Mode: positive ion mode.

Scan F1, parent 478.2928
peak 478.2963 / 100 [C23H45NO7P+ (precursor)]
peak 475.3829 / 11
peak 474.0591 / 13
peak 461.2810 / 18
peak 460.2745 / 20
peak 442.7204 / 10
peak 436.9565 / 18
peak 412.3468 / 10
peak 411.0215 / 20
peak 409.2451 / 11
peak 402.9894 / 11
peak 402.0479 / 14
peak 387.1431 / 14
peak 385.9835 / 19
peak 384.8868 / 11
peak 379.0876 / 12
peak 359.2556 / 16
peak 357.8931 / 13
peak 348.9061 / 16
peak 342.2918 / 13
peak 341.3148 / 14
peak 337.2713 / 22
peak 311.1689 / 11
peak 307.2637 / 11 [C20H35O2+]
peak 307.0729 / 12
peak 259.9183 / 11
peak 194.9714 / 15
peak 184.9948 / 14
Lipid: LPE 18:2 (C23H44NO7P, [M+H]+). The chain is known only by its carbons and double bonds. It comes off at 6.9 min.

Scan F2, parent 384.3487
peak 382.2205 / 7
peak 376.2362 / 8
peak 374.7723 / 9
peak 359.1841 / 20
peak 343.1715 / 7
peak 342.1749 / 7
peak 342.1472 / 8
peak 341.1794 / 10
peak 339.3488 / 39
peak 338.3440 / 100 [C22H44NO+ (loss of CH2O2)]
peak 338.3016 / 13
peak 324.2639 / 9
peak 323.2474 / 10
peak 322.7839 / 8
peak 303.3080 / 14
peak 257.1299 / 13
peak 254.1243 / 8
peak 227.0907 / 6
peak 226.2162 / 7 [C14H28NO+]
peak 191.0073 / 14
peak 149.1382 / 9
peak 137.1277 / 7
peak 135.1160 / 7 [C10H15+]
peak 129.0689 / 9 [C10H9+]
peak 128.1125 / 11
peak 125.1330 / 9 [C9H17+]
peak 97.0657 / 8 [C6H9O+]
peak 86.0614 / 8 [C4H8NO+]
Composition C23H46NO3+; not identified further. (p = 0.93). It comes off at 10.2 min.

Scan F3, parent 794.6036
peak 794.6049 / 26 [C46H85NO7P+ (precursor)]
peak 792.6151 / 3
peak 792.5522 / 5
peak 791.6208 / 5
peak 791.5674 / 8
peak 791.5255 / 7
peak 790.6132 / 5
peak 790.5747 / 7
peak 657.5638 / 3
peak 656.5795 / 11
peak 655.5892 / 3
peak 655.5507 / 6
peak 626.5167 / 3
peak 607.5648 / 5
peak 606.5604 / 26
peak 606.4911 / 4
peak 605.5509 / 39 [C39H73O4+]
peak 555.2294 / 4
peak 526.3123 / 3
peak 421.2583 / 3
peak 341.3080 / 5
peak 339.2861 / 3
peak 267.2654 / 3
peak 203.1799 / 5 [C15H23+]
peak 185.0761 / 8
peak 184.0734 / 100 [C5H15NO4P+]
peak 125.0024 / 4
peak 95.0826 / 5
[M+H]+ of PC O-38:5, C46H84NO7P (rule-based lipid annotation). Only the total of carbons and double bonds is known. It comes off at 10.5 min.

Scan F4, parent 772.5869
peak 772.5901 / 46 [C43H83NO8P+ (precursor)]
peak 770.5924 / 5
peak 770.5575 / 6
peak 769.6730 / 2
peak 769.5974 / 15
peak 768.5920 / 5
peak 768.5431 / 2
peak 740.5257 / 2
peak 630.5422 / 5
peak 629.5600 / 8
peak 599.4958 / 3
peak 591.5323 / 3
peak 577.5200 / 3
peak 339.2903 / 7 [C21H39O3+]
peak 319.3063 / 2
peak 275.0997 / 2
peak 274.0924 / 2
peak 185.0795 / 5
peak 184.0737 / 100 [C5H15NO4P+]
Composition C43H83NO8P+; not identified further. (p = 0.99). It comes off at 10.7 min.

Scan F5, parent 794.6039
peak 794.6095 / 49 [C46H85NO7P+ (precursor)]
peak 792.5694 / 12
peak 792.5106 / 5
peak 791.5760 / 22
peak 790.6165 / 16
peak 790.5553 / 16
peak 655.5682 / 14 [C43H75O4+]
peak 651.5310 / 9
peak 611.4963 / 8
peak 608.5616 / 6
peak 607.5585 / 12
peak 606.5538 / 91
peak 605.5511 / 62 [C39H73O4+]
peak 604.5362 / 5
peak 526.3018 / 5
peak 354.2979 / 6
peak 341.3035 / 6 [C21H41O3+]
peak 339.2931 / 6
peak 268.2762 / 7
peak 265.2516 / 10 [C18H33O+]
peak 186.0782 / 10
peak 185.0755 / 11
peak 184.0740 / 100 [C5H15NO4P+]
peak 135.1165 / 5 [C10H15+]
peak 125.0035 / 5
peak 120.9705 / 5
peak 120.0199 / 5
peak 95.0859 / 6 [C7H11+]
ether phosphatidylcholine; PC O-38:5; C46H84NO7P; [M+H]+. It comes off at 11.0 min.

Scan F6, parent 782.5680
peak 782.5689 / 88 [C42H82NNaO8P+ (precursor)]
peak 779.5052 / 4
peak 725.4981 / 4
peak 724.5003 / 11
peak 723.4966 / 23 [C39H73NaO8P+ (loss of C3H9N)]
peak 603.5322 / 3
peak 600.5095 / 9
peak 599.5070 / 18 [C39H67O4+]
peak 578.5192 / 3
peak 577.5203 / 8
peak 478.3224 / 2
peak 239.2380 / 3
peak 184.0736 / 100
peak 146.9825 / 39 [C2H5NaO4P+]
peak 86.0957 / 5 [C5H12N+]
Composition C42H82NNaO8P+; not identified further. (p = 0.97). It comes off at 11.5 min.

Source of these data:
Source: Mus musculus
MS platform: maXis
Material: fetal intestine
Data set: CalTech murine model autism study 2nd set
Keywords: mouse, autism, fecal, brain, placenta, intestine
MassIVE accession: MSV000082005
